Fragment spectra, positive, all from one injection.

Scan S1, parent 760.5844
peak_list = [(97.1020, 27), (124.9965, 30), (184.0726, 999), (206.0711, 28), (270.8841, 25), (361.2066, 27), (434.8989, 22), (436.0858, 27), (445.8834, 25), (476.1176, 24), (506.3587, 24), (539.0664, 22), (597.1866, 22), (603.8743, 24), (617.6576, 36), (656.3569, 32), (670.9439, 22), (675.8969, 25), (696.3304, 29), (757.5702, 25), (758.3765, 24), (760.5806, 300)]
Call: Lipid: PC 34:1 (C42H82NO8P, [M+H]+). RT = 324 s.
Annotated peaks: 184.0726 C5H15NO4P+; 760.5806 C42H83NO8P+ precursor

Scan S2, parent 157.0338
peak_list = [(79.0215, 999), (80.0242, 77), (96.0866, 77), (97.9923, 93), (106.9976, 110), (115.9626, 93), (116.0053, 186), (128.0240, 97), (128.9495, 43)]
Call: Ion formula C4H13O2S2+; adduct and structure open. RT = 256 s.
Annotated peaks: 79.0215 C2H7OS+ (C2H6OS lost); 106.9976 C3H7S2+ (CH6O2 lost)

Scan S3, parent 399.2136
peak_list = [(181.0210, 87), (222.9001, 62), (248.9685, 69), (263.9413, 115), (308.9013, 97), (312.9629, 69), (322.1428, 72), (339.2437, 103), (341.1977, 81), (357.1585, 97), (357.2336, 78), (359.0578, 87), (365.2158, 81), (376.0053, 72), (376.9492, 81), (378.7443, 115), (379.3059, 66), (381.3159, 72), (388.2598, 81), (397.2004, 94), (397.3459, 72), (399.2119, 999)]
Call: No confident match or formula. RT = 269 s

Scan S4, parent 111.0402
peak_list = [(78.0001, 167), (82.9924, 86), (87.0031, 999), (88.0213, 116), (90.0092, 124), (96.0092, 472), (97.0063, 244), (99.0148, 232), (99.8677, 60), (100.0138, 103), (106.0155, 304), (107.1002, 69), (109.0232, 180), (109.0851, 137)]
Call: Unassigned. RT = 315 s

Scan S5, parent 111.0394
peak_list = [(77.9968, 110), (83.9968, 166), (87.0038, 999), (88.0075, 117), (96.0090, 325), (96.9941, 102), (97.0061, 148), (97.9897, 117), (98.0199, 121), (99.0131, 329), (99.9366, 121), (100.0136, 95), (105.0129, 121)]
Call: No confident match or formula. RT = 331 s

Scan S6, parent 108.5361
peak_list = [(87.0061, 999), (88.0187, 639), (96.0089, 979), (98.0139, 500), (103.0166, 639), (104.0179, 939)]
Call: Unknown. RT = 306 s

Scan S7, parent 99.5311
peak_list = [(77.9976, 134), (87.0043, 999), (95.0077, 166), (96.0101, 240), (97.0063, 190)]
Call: Unassigned. RT = 252 s

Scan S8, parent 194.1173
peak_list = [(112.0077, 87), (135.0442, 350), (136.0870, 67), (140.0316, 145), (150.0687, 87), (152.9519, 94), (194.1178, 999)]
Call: Ion formula C11H16NO2+; adduct and structure open. RT = 328 s.
Annotated peaks: 135.0442 C8H7O2+ (C3H9N lost); 194.1178 C11H16NO2+ precursor

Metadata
Acquired on: maXis
Run type: blank
Dataset: CalTech murine model autism study
Tags: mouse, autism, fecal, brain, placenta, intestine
